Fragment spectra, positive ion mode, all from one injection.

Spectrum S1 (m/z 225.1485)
mass = 95.0858 | y = 999 | label = C7H11+ (loss of C6H10O3); mass = 67.0548 | y = 771 | label = C5H7+ (loss of C8H14O3); mass = 69.0704 | y = 734 | label = C5H9+ (loss of C8H12O3); mass = 81.0703 | y = 711 | label = C6H9+ (loss of C7H12O3); mass = 55.0549 | y = 511 | label = C4H7+ (loss of C9H14O3); mass = 83.0859 | y = 450 | label = C6H11+ (loss of C7H10O3); mass = 57.0706 | y = 437; mass = 109.1014 | y = 434 | label = C8H13+ (loss of C5H8O3); mass = 79.0547 | y = 356 | label = C6H7+ (loss of C7H14O3); mass = 93.0702 | y = 326 | label = C7H9+ (loss of C6H12O3); mass = 97.0287 | y = 307; mass = 69.0340 | y = 270 | label = C4H5O+ (loss of C9H16O2); mass = 97.1015 | y = 262 | label = C7H13+ (loss of C6H8O3); mass = 71.0860 | y = 257
Annotation: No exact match. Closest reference: FA 18:3;O2 ([M+H-H2O]+ 293.2111), shifted by -68.0626 (-C5H8). 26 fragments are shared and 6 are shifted. That gives C13H21O3+. The link is tentative. Retention 0.1 min.

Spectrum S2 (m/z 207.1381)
mass = 81.0703 | y = 999 | label = C6H9+ (loss of C7H10O2); mass = 93.0702 | y = 895 | label = C7H9+ (loss of C6H10O2); mass = 95.0859 | y = 879 | label = C7H11+ (loss of C6H8O2); mass = 67.0548 | y = 817 | label = C5H7+ (loss of C8H12O2); mass = 81.0340 | y = 796 | label = C5H5O+ (loss of C8H14O); mass = 91.0546 | y = 729 | label = C7H7+ (loss of C6H12O2); mass = 79.0547 | y = 726 | label = C6H7+ (loss of C7H12O2); mass = 105.0701 | y = 610 | label = C8H9+ (loss of C5H10O2); mass = 119.0857 | y = 490 | label = C9H11+ (loss of C4H8O2); mass = 207.1377 | y = 489 | label = C13H19O2+ precursor; mass = 109.1013 | y = 462 | label = C8H13+ (loss of C5H6O2); mass = 107.0858 | y = 431 | label = C8H11+ (loss of C5H8O2); mass = 95.0495 | y = 401 | label = C6H7O+ (loss of C7H12O); mass = 69.0704 | y = 385 | label = C5H9+ (loss of C8H10O2)
Annotation: Precursor ion composition C13H19O2+; no structure assigned. Retention 0.1 min.

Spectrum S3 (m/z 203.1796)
mass = 91.0546 | y = 999 | label = C7H7+ (loss of C8H16); mass = 203.1793 | y = 580 | label = C15H23+ precursor; mass = 105.0701 | y = 554 | label = C8H9+ (loss of C7H14); mass = 133.1012 | y = 379 | label = C10H13+ (loss of C5H10); mass = 119.0856 | y = 372 | label = C9H11+ (loss of C6H12); mass = 81.0703 | y = 362 | label = C6H9+ (loss of C9H14); mass = 67.0548 | y = 355 | label = C5H7+ (loss of C10H16); mass = 93.0702 | y = 343 | label = C7H9+ (loss of C8H14); mass = 79.0547 | y = 338 | label = C6H7+ (loss of C9H16); mass = 95.0859 | y = 297 | label = C7H11+ (loss of C8H12); mass = 121.1012 | y = 274 | label = C9H13+ (loss of C6H10); mass = 117.0700 | y = 268 | label = C9H9+ (loss of C6H14); mass = 107.0856 | y = 249 | label = C8H11+ (loss of C7H12); mass = 81.0339 | y = 245
Annotation: The ion is best explained as C15H23+. Retention 0.1 min.

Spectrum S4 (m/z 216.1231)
mass = 216.1227 | y = 999 | label = C10H18NO4+ precursor; mass = 126.0914 | y = 446 | label = C7H12NO+ (loss of C3H6O3); mass = 198.1124 | y = 396 | label = C10H16NO3+ (loss of H2O); mass = 95.0859 | y = 286 | label = C7H11+ (loss of C3H7NO4); mass = 200.1280 | y = 274; mass = 199.0136 | y = 269; mass = 70.0657 | y = 268 | label = C4H8N+ (loss of C6H10O4); mass = 105.0701 | y = 242 | label = C8H9+ (loss of C2H9NO4); mass = 91.0545 | y = 237 | label = C7H7+ (loss of C3H11NO4); mass = 81.0704 | y = 212 | label = C6H9+ (loss of C4H9NO4); mass = 81.0340 | y = 184 | label = C5H5O+ (loss of C5H13NO3); mass = 84.0812 | y = 178 | label = C5H10N+ (loss of C5H8O4); mass = 67.0548 | y = 170 | label = C5H7+ (loss of C5H11NO4); mass = 55.0550 | y = 164 | label = C4H7+ (loss of C6H11NO4)
Annotation: Ion formula C10H18NO4+; adduct and structure open. Retention 0.1 min.

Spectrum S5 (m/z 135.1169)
mass = 91.0545 | y = 999 | label = C7H7+ (loss of C3H8); mass = 93.0702 | y = 710 | label = C7H9+ (loss of C3H6); mass = 79.0547 | y = 703 | label = C6H7+ (loss of C4H8); mass = 81.0703 | y = 412 | label = C6H9+ (loss of C4H6); mass = 135.1167 | y = 392 | label = C10H15+ precursor; mass = 107.0857 | y = 337 | label = C8H11+ (loss of C2H4); mass = 67.0548 | y = 303 | label = C5H7+ (loss of C5H8); mass = 105.0700 | y = 224 | label = C8H9+ (loss of C2H6); mass = 107.0493 | y = 204; mass = 95.0494 | y = 190; mass = 119.0354 | y = 175; mass = 87.1001 | y = 159; mass = 95.0858 | y = 158 | label = C7H11+ (loss of C3H4); mass = 110.0350 | y = 154
Annotation: Ion formula C10H15+; adduct and structure open. Retention 0.1 min.

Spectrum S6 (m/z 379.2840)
mass = 81.0703 | y = 999 | label = C6H9+; mass = 95.0858 | y = 996 | label = C7H11+; mass = 67.0548 | y = 823 | label = C5H7+; mass = 69.0704 | y = 716 | label = C5H9+; mass = 287.2363 | y = 696 | label = C20H31O+ (loss of C3H8O3); mass = 121.1011 | y = 568 | label = C9H13+; mass = 105.0700 | y = 556 | label = C8H9+; mass = 57.0706 | y = 542 | label = C4H9+; mass = 379.2865 | y = 532 | label = C23H39O4+ precursor; mass = 79.0548 | y = 507 | label = C6H7+; mass = 91.0545 | y = 496 | label = C7H7+; mass = 93.0702 | y = 490 | label = C7H9+; mass = 83.0860 | y = 490 | label = C6H11+; mass = 55.0549 | y = 482 | label = C4H7+
Annotation: Ion formula C23H39O4+; adduct and structure open. Retention 0.1 min.

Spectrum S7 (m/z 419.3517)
mass = 95.0859 | y = 999 | label = C7H11+; mass = 81.0704 | y = 911 | label = C6H9+; mass = 69.0704 | y = 648 | label = C5H9+; mass = 71.0861 | y = 519 | label = C5H11+; mass = 57.0705 | y = 498 | label = C4H9+; mass = 109.1013 | y = 485 | label = C8H13+; mass = 55.0549 | y = 460 | label = C4H7+; mass = 83.0861 | y = 415 | label = C6H11+; mass = 149.0236 | y = 411; mass = 383.3276 | y = 373; mass = 107.0859 | y = 354 | label = C8H11+; mass = 67.0550 | y = 340 | label = C5H7+; mass = 93.0702 | y = 328 | label = C7H9+; mass = 119.0856 | y = 310 | label = C9H11+
Annotation: C27H47O3+; most likely C27H46O3 as [M+H]+. No structure assigned. Retention 0.1 min.
Ranked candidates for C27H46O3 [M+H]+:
7alpha,25-dihydroxycholesterol, CC(CCCC(C)(C)O)C1CCC2C3C(O)C=C4CC(O)CCC4(C)C3CCC12C 0.12
cholestan-6-oxo-3,5-diol (LMST01010126), CC(C)CCCC(C)C1CCC2C3CC(=O)C4(O)CC(O)CCC4(C)C3CCC12C 0.11
CC(C)CCCC(C)C1CCC2C3C=CC4(OO)CC(O)CCC4(C)C3CCC12C 0.05
cholest-5-ene-3beta,7alpha,26-triol, CC(CO)CCCC(C)C1CCC2C3C(O)C=C4CC(O)CCC4(C)C3CCC12C 0.05
CC(C)CCCC(C)C1CCC2C3C(O)C=C4CC(O)C(O)CC4(C)C3CCC12C 0.05
something else 0.62

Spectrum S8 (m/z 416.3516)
mass = 81.0703 | y = 999 | label = C6H9+; mass = 95.0858 | y = 980 | label = C7H11+; mass = 109.1013 | y = 548 | label = C8H13+; mass = 69.0704 | y = 465 | label = C5H9+; mass = 93.0702 | y = 435 | label = C7H9+; mass = 107.0857 | y = 417 | label = C8H11+; mass = 105.0700 | y = 399 | label = C8H9+; mass = 398.3426 | y = 398 | label = C27H44NO+ (loss of H2O); mass = 67.0548 | y = 396 | label = C5H7+; mass = 416.3557 | y = 368 | label = C27H46NO2+ precursor; mass = 57.0705 | y = 336 | label = C4H9+; mass = 119.0855 | y = 320 | label = C9H11+; mass = 121.1012 | y = 308 | label = C9H13+; mass = 135.1166 | y = 289 | label = C10H15+
Annotation: Ion formula C27H46NO2+; adduct and structure open. Retention 0.1 min.

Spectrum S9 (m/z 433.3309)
mass = 95.0858 | y = 999 | label = C7H11+; mass = 81.0703 | y = 922 | label = C6H9+; mass = 109.1012 | y = 584 | label = C8H13+; mass = 69.0705 | y = 584 | label = C5H9+; mass = 67.0548 | y = 448 | label = C5H7+; mass = 83.0861 | y = 445 | label = C6H11+; mass = 98.9843 | y = 398; mass = 57.0706 | y = 375 | label = C4H9+; mass = 93.0703 | y = 370 | label = C7H9+; mass = 97.1015 | y = 323 | label = C7H13+; mass = 107.0857 | y = 293 | label = C8H11+; mass = 71.0862 | y = 290 | label = C5H11+; mass = 55.0549 | y = 276 | label = C4H7+; mass = 105.0700 | y = 275 | label = C8H9+
Annotation: Ion formula C27H45O4+; adduct and structure open. Class: Steroids and steroid derivatives. Retention 0.1 min.

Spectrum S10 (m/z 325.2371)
mass = 81.0703 | y = 999 | label = C6H9+; mass = 69.0704 | y = 942 | label = C5H9+; mass = 293.2102 | y = 916; mass = 95.0858 | y = 912 | label = C7H11+; mass = 55.0549 | y = 808 | label = C4H7+; mass = 57.0706 | y = 745 | label = C4H9+; mass = 67.0548 | y = 694 | label = C5H7+; mass = 71.0861 | y = 580 | label = C5H11+; mass = 97.1015 | y = 578 | label = C7H13+; mass = 83.0860 | y = 548 | label = C6H11+; mass = 109.1014 | y = 474 | label = C8H13+; mass = 93.0702 | y = 441 | label = C7H9+; mass = 79.0546 | y = 382 | label = C6H7+; mass = 107.0857 | y = 349 | label = C8H11+
Annotation: Ion formula C19H33O4+; adduct and structure open. Retention 0.2 min.

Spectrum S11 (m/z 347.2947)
mass = 95.0859 | y = 999 | label = C7H11+; mass = 81.0704 | y = 925 | label = C6H9+; mass = 67.0548 | y = 624 | label = C5H7+; mass = 93.0701 | y = 599 | label = C7H9+; mass = 69.0705 | y = 543 | label = C5H9+; mass = 109.1013 | y = 488 | label = C8H13+; mass = 107.0855 | y = 447 | label = C8H11+; mass = 57.0706 | y = 417 | label = C4H9+; mass = 105.0699 | y = 378 | label = C8H9+; mass = 91.0544 | y = 373 | label = C7H7+; mass = 347.2962 | y = 371 | label = C23H39O2+ precursor; mass = 79.0548 | y = 367 | label = C6H7+; mass = 55.0549 | y = 352 | label = C4H7+; mass = 83.0859 | y = 331 | label = C6H11+
Annotation: Ion formula C23H39O2+; adduct and structure open. Retention 0.2 min.

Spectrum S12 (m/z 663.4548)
mass = 327.0774 | y = 999 | label = C18H16O4P+; mass = 57.0706 | y = 786; mass = 439.2024 | y = 713 | label = C26H32O4P+; mass = 495.2653 | y = 606 | label = C30H40O4P+ (loss of C12H24); mass = 383.1392 | y = 582; mass = 551.3279 | y = 579 | label = C34H48O4P+ (loss of C8H16); mass = 607.3906 | y = 420 | label = C38H56O4P+ (loss of C4H8); mass = 552.3310 | y = 304; mass = 328.0814 | y = 143; mass = 251.0464 | y = 119; mass = 608.3927 | y = 94; mass = 384.1438 | y = 89; mass = 64.0078 | y = 74; mass = 333.3846 | y = 63
Annotation: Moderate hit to Tris(2,4-di-tert-butylphenyl)phosphate, CC(C)(C)c1ccc(OP(=O)(Oc2ccc(C(C)(C)C)cc2C(C)(C)C)Oc2ccc(C(C)(C)C)cc2C(C)(C)C)c(C(C)(C)C)c1; C42H63O4P as [M+H]+. The formula is firmer than the structure. Retention 0.2 min.

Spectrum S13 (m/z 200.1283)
mass = 69.0704 | y = 999 | label = C5H9+ (loss of C5H9NO3); mass = 200.1281 | y = 925 | label = C10H18NO3+ precursor; mass = 154.1589 | y = 667; mass = 55.0549 | y = 618 | label = C4H7+ (loss of C6H11NO3); mass = 57.0706 | y = 558 | label = C4H9+ (loss of C6H9NO3); mass = 81.0703 | y = 533 | label = C6H9+ (loss of C4H9NO3); mass = 86.0968 | y = 438; mass = 83.0860 | y = 422 | label = C6H11+ (loss of C4H7NO3); mass = 117.0699 | y = 413 | label = C9H9+ (loss of CH9NO3); mass = 91.0545 | y = 404 | label = C7H7+ (loss of C3H11NO3); mass = 93.0702 | y = 404 | label = C7H9+ (loss of C3H9NO3); mass = 67.0548 | y = 397 | label = C5H7+ (loss of C5H11NO3); mass = 131.0854 | y = 395; mass = 154.0858 | y = 380 | label = C8H12NO2+ (loss of C2H6O)
Annotation: Ion formula C10H18NO3+; adduct and structure open. Retention 0.2 min.

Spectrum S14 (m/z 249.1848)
mass = 81.0703 | y = 999 | label = C6H9+ (loss of C10H16O2); mass = 95.0858 | y = 908 | label = C7H11+ (loss of C9H14O2); mass = 67.0548 | y = 719 | label = C5H7+ (loss of C11H18O2); mass = 93.0702 | y = 627 | label = C7H9+ (loss of C9H16O2); mass = 230.1383 | y = 616; mass = 79.0547 | y = 512 | label = C6H7+ (loss of C10H18O2); mass = 109.1013 | y = 496 | label = C8H13+ (loss of C8H12O2); mass = 247.2412 | y = 455; mass = 121.1012 | y = 425 | label = C9H13+ (loss of C7H12O2); mass = 107.0858 | y = 400 | label = C8H11+ (loss of C8H14O2); mass = 69.0704 | y = 360 | label = C5H9+ (loss of C11H16O2); mass = 91.0545 | y = 351 | label = C7H7+ (loss of C9H18O2); mass = 98.0967 | y = 343; mass = 135.1167 | y = 311 | label = C10H15+ (loss of C6H10O2)
Annotation: Ion formula C16H25O2+; adduct and structure open. Retention 0.2 min.

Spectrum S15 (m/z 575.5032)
mass = 575.5013 | y = 999 | label = C37H67O4+ precursor; mass = 81.0703 | y = 957 | label = C6H9+; mass = 67.0548 | y = 878 | label = C5H7+; mass = 95.0858 | y = 841 | label = C7H11+; mass = 57.0705 | y = 583 | label = C4H9+; mass = 71.0861 | y = 416 | label = C5H11+; mass = 109.1014 | y = 406 | label = C8H13+; mass = 254.9985 | y = 398; mass = 69.8960 | y = 395; mass = 69.0706 | y = 352 | label = C5H9+; mass = 83.0861 | y = 306 | label = C6H11+; mass = 55.0549 | y = 231 | label = C4H7+; mass = 123.1169 | y = 219 | label = C9H15+; mass = 79.0548 | y = 215 | label = C6H7+
Annotation: C37H67O4+; most likely C37H68O5 as [M+H-H2O]+. No structure assigned. Retention 0.2 min.

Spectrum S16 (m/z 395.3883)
mass = 95.0859 | y = 999 | label = C7H11+; mass = 69.0705 | y = 884 | label = C5H9+; mass = 81.0704 | y = 792 | label = C6H9+; mass = 57.0706 | y = 738 | label = C4H9+; mass = 55.0550 | y = 643 | label = C4H7+; mass = 83.0859 | y = 574 | label = C6H11+; mass = 71.0861 | y = 558 | label = C5H11+; mass = 97.1015 | y = 513 | label = C7H13+; mass = 109.1012 | y = 464 | label = C8H13+; mass = 67.0549 | y = 370 | label = C5H7+; mass = 93.0702 | y = 356 | label = C7H9+; mass = 85.1018 | y = 346 | label = C6H13+; mass = 107.0858 | y = 281 | label = C8H11+; mass = 123.1168 | y = 275 | label = C9H15+
Annotation: Ion formula C26H51O2+; adduct and structure open. Retention 0.2 min.

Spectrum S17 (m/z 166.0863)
mass = 120.0808 | y = 999 | label = C8H10N+ (loss of CH2O2); mass = 84.9601 | y = 231; mass = 121.0841 | y = 85; mass = 103.0545 | y = 75 | label = C8H7+ (loss of CH5NO2); mass = 166.0856 | y = 72 | label = C9H12NO2+ precursor; mass = 108.0445 | y = 71 | label = C6H6NO+ (loss of C3H6O); mass = 79.0547 | y = 57 | label = C6H7+ (loss of C3H5NO2); mass = 93.0702 | y = 41 | label = C7H9+ (loss of C2H3NO2); mass = 144.9581 | y = 41; mass = 95.0494 | y = 38; mass = 124.0505 | y = 35; mass = 142.9669 | y = 33; mass = 91.0544 | y = 30; mass = 123.0441 | y = 30
Annotation: C9H12NO2+; most likely C9H11NO2 as [M+H]+. No structure assigned. Retention 0.2 min.
Ranked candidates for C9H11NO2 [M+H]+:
Phenylalanine, NC(Cc1ccccc1)C(=O)O 0.48
something else 0.52

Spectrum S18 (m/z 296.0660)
mass = 104.1072 | y = 999 | label = C5H14NO+ choline; mass = 296.0653 | y = 560 | label = C8H20KNO6P+ precursor; mass = 236.9921 | y = 336 | label = C5H11KO6P+ (piece *CCOP(=O)([O-])OCC(O)CO); mass = 86.0968 | y = 205 | label = C5H12N+; mass = 105.1106 | y = 51; mass = 60.0815 | y = 31; mass = 71.0735 | y = 27
Annotation: Glycero-3-phosphocholine, C[N+](C)(C)CCOP(=O)([O-])OCC(O)CO; C8H20NO6P, [M+K]+. No standard was run. Retention 0.2 min.
Ranked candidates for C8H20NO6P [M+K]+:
Glycero-3-phosphocholine, C[N+](C)(C)CCOP(=O)([O-])OCC(O)CO 0.95
something else 0.05

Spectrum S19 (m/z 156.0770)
mass = 110.0714 | y = 999 | label = C5H8N3+ histidine immonium; mass = 156.0766 | y = 149 | label = C6H10N3O2+ precursor; mass = 83.0608 | y = 82 | label = C4H7N2+ (piece *Cc1cnc[nH]1); mass = 136.0480 | y = 80; mass = 95.0607 | y = 73 | label = C5H7N2+ (loss of CH3NO2); mass = 111.0748 | y = 56; mass = 93.0451 | y = 54 | label = C5H5N2+ (loss of CH5NO2); mass = 74.0969 | y = 31; mass = 137.0524 | y = 30; mass = 72.0813 | y = 22; mass = 82.0529 | y = 21
Annotation: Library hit: histidine; C6H9N3O2; [M+H]+; NC(Cc1cnc[nH]1)C(=O)O. Retention 0.3 min.

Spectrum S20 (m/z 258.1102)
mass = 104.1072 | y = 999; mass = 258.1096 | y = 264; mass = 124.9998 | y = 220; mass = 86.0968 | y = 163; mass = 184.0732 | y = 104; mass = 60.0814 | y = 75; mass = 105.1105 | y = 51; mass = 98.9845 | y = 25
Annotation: No confident match or formula. Retention 0.3 min.

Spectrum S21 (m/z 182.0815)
mass = 136.0756 | y = 999 | label = C8H10NO+ (loss of CH2O2); mass = 123.0440 | y = 452 | label = C7H7O2+ (loss of C2H5NO); mass = 165.0544 | y = 399 | label = C9H9O3+ (loss of NH3); mass = 119.0492 | y = 335 | label = C8H7O+ (loss of CH5NO2); mass = 91.0545 | y = 231 | label = C7H7+ (loss of C2H5NO3); mass = 147.0440 | y = 172 | label = C9H7O2+ (loss of H2O + NH3); mass = 86.0968 | y = 145; mass = 124.9999 | y = 111; mass = 95.0494 | y = 105 | label = C6H7O+ (loss of C3H5NO2); mass = 137.0793 | y = 84; mass = 125.0207 | y = 75; mass = 182.0808 | y = 61 | label = C9H12NO3+ precursor; mass = 180.0995 | y = 50; mass = 166.0585 | y = 40
Annotation: Ion formula C9H12NO3+; adduct and structure open. Retention 0.3 min.

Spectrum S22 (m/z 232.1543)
mass = 85.0288 | y = 999 | label = C4H5O2+ (loss of C7H17NO2); mass = 232.1546 | y = 326 | label = C11H22NO4+ precursor; mass = 173.0806 | y = 100 | label = C8H13O4+ (loss of C3H9N); mass = 60.0814 | y = 94 | label = C3H10N+ (loss of C8H12O4); mass = 84.0812 | y = 72 | label = C5H10N+ (loss of C6H12O4); mass = 70.0657 | y = 63 | label = C4H8N+ (loss of C7H14O4); mass = 230.1582 | y = 42; mass = 86.0321 | y = 40; mass = 86.0968 | y = 35; mass = 100.0759 | y = 31; mass = 72.0813 | y = 29; mass = 60.0450 | y = 28; mass = 148.0038 | y = 22
Annotation: CAR 4:0, C11H21NO4, [M+H]+; acylcarnitine by its class-specific fragments. Retention 0.3 min.

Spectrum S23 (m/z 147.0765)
mass = 84.0448 | y = 999 | label = C4H6NO+ (loss of CH5NO2); mass = 130.0499 | y = 373 | label = C5H8NO3+ (loss of NH3); mass = 84.0812 | y = 259; mass = 102.0552 | y = 148 | label = C4H8NO2+ (loss of CH3NO); mass = 130.0863 | y = 57; mass = 85.0480 | y = 37; mass = 56.0502 | y = 30 | label = C3H6N+ (loss of C2H5NO3); mass = 72.0813 | y = 27; mass = 101.0712 | y = 21 | label = C4H9N2O+ (loss of CH2O2)
Annotation: [M+H]+ of Glutamine (C5H10N2O3); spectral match. N=C(O)CCC(N)C(=O)O. Retention 0.3 min.

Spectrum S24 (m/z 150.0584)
mass = 84.0448 | y = 999 | label = C4H6NO+ (loss of CH6OS); mass = 56.0502 | y = 769 | label = C3H6N+ (loss of C2H6O2S); mass = 104.0531 | y = 576 | label = C4H10NS+ (loss of CH2O2); mass = 61.0113 | y = 420 | label = C2H5S+ (loss of C3H7NO2); mass = 102.0552 | y = 399 | label = C4H8NO2+ (loss of CH4S); mass = 133.0317 | y = 362 | label = C5H9O2S+ (loss of NH3); mass = 85.0481 | y = 147; mass = 130.0498 | y = 138; mass = 87.0267 | y = 85 | label = C4H7S+ (loss of CH5NO2); mass = 131.0533 | y = 61; mass = 150.0581 | y = 60 | label = C5H12NO2S+ precursor; mass = 74.0606 | y = 53 | label = C3H8NO+ (loss of C2H4OS); mass = 74.0242 | y = 45 | label = C2H4NO2+ (loss of C3H8S); mass = 148.0602 | y = 44
Annotation: C5H11NO2S, [M+H]+: Methionine or an isomer (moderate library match). CSCCC(N)C(=O)O. Retention 0.3 min.

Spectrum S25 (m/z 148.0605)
mass = 84.0448 | y = 999 | label = C4H6NO+ (loss of CH2O2 + H2O); mass = 130.0499 | y = 336 | label = C5H8NO3+ (loss of H2O); mass = 84.0812 | y = 207; mass = 102.0552 | y = 163 | label = C4H8NO2+ (loss of CH2O2); mass = 56.0502 | y = 143 | label = C3H6N+ (loss of C2H4O4); mass = 104.0531 | y = 78; mass = 85.0481 | y = 57; mass = 61.0113 | y = 53; mass = 133.0317 | y = 48; mass = 130.0860 | y = 47; mass = 148.0603 | y = 26 | label = C5H10NO4+ precursor
Annotation: glutamic acid, C5H9NO4, [M+H]+, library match (level 2). SMILES NC(CCC(=O)O)C(=O)O. Retention 0.3 min.

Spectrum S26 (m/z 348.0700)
mass = 136.0617 | y = 999; mass = 152.0565 | y = 252; mass = 85.0288 | y = 65 | label = C4H5O2+; mass = 81.0339 | y = 55; mass = 98.9844 | y = 54 | label = H4O4P+; mass = 97.0287 | y = 53 | label = C5H5O2+; mass = 137.0661 | y = 50; mass = 201.9335 | y = 50; mass = 330.0728 | y = 48; mass = 164.9945 | y = 33 | label = C4H6O5P+ (loss of C6H9N5O2); mass = 84.0811 | y = 33; mass = 185.9595 | y = 27; mass = 69.0341 | y = 25; mass = 86.0967 | y = 20
Annotation: Formula C10H14N5O7P, ion [M+H]+. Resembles 3'-AMP (Nc1ncnc2c1ncn2C1OC(CO)C(OP(=O)(O)O)C1O) but not peak for peak; possibly an isomer. Ambiguous: adenosine 5'-monophosphate (Nc1ncnc2c1ncn2C1OC(COP(=O)(O)O)C(O)C1O) fits too. Retention 0.4 min.

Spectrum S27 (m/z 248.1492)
mass = 85.0288 | y = 999 | label = C4H5O2+ (loss of C7H17NO3); mass = 248.1487 | y = 600 | label = C11H22NO5+ precursor; mass = 118.0863 | y = 505 | label = C5H12NO2+ (loss of C6H10O3); mass = 103.0392 | y = 108 | label = C4H7O3+ (loss of C7H15NO2); mass = 60.0814 | y = 105 | label = C3H10N+ (loss of C8H12O5); mass = 189.0755 | y = 74 | label = C8H13O5+ (loss of C3H9N); mass = 86.0322 | y = 42; mass = 87.0444 | y = 33; mass = 86.0968 | y = 33; mass = 144.1017 | y = 32; mass = 132.0763 | y = 30; mass = 72.0813 | y = 27; mass = 98.9844 | y = 24; mass = 84.0812 | y = 23
Annotation: CAR 4:0;O, C11H21NO5, [M+H]+; acylcarnitine by its class-specific fragments. The places of the oxygens and of any double bond are not determined. Retention 0.4 min.

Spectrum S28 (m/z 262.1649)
mass = 85.0288 | y = 999 | label = C4H5O2+ (loss of C8H19NO3); mass = 132.0767 | y = 494; mass = 262.1665 | y = 398 | label = C12H24NO5+ precursor; mass = 84.0812 | y = 297 | label = C5H10N+ (loss of C7H14O5); mass = 86.0968 | y = 192 | label = C5H12N+ (loss of C7H12O5); mass = 90.0554 | y = 135 | label = C3H8NO2+ (loss of C9H16O3); mass = 98.9845 | y = 115; mass = 60.0815 | y = 108 | label = C3H10N+; mass = 215.1387 | y = 92; mass = 70.0657 | y = 80 | label = C4H8N+ (loss of C8H16O5); mass = 145.0494 | y = 78 | label = C6H9O4+ (loss of C6H15NO); mass = 246.1332 | y = 69 | label = C11H20NO5+ (loss of CH4); mass = 84.0448 | y = 67 | label = C4H6NO+ (loss of C8H18O4); mass = 59.0498 | y = 62 | label = C3H7O+
Annotation: CAR 5:0;O, C12H23NO5, [M+H]+; acylcarnitine by its class-specific fragments. Retention 0.4 min.

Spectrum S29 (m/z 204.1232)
mass = 85.0288 | y = 999 | label = C4H5O2+ acylcarnitine marker; mass = 204.1228 | y = 312 | label = C9H18NO4+ precursor; mass = 60.0815 | y = 126 | label = C3H10N+ protonated trimethylamine; mass = 145.0493 | y = 95 | label = C6H9O4+ (piece *CC(CC(=O)O)OC(C)=O); mass = 60.0451 | y = 69; mass = 158.1173 | y = 43; mass = 86.0321 | y = 35; mass = 144.1019 | y = 24 | label = C7H14NO2+ (loss of C2H4O2)
Annotation: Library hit: Acetylcarnitine; C9H18NO4; [M]+; CC(=O)OC(CC(=O)O)C[N+](C)(C)C. Retention 0.4 min.

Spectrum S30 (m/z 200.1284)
mass = 85.0288 | y = 999 | label = C4H5O2+ (loss of C6H13NO); mass = 86.0968 | y = 670 | label = C5H12N+ (loss of C5H6O3); mass = 60.0451 | y = 644 | label = C2H6NO+ (loss of C8H12O2); mass = 70.0657 | y = 144 | label = C4H8N+ (loss of C6H10O3); mass = 72.0813 | y = 143 | label = C4H10N+ (loss of C6H8O3); mass = 60.0814 | y = 130 | label = C3H10N+ (loss of C7H8O3); mass = 157.0759 | y = 119; mass = 84.0448 | y = 115 | label = C4H6NO+ (loss of C6H12O2); mass = 145.0494 | y = 111; mass = 158.1173 | y = 110 | label = C8H16NO2+ (loss of C2H2O); mass = 84.0812 | y = 98 | label = C5H10N+ (loss of C5H8O3); mass = 132.1019 | y = 83 | label = C6H14NO2+ (loss of C4H4O); mass = 200.1278 | y = 83 | label = C10H18NO3+ precursor; mass = 112.1122 | y = 82 | label = C7H14N+ (loss of C3H4O3)
Annotation: Ion formula C10H18NO3+; adduct and structure open. Retention 0.5 min.

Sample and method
Organism: Mus musculus
MS platform: Q Exactive Plus
Strain: C3H/HeJ
Method: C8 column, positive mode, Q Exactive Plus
Time: 17 days after infection
Health: acute Chagas disease
Treatment: infected, benznidazole
Material: oesophagus
Title: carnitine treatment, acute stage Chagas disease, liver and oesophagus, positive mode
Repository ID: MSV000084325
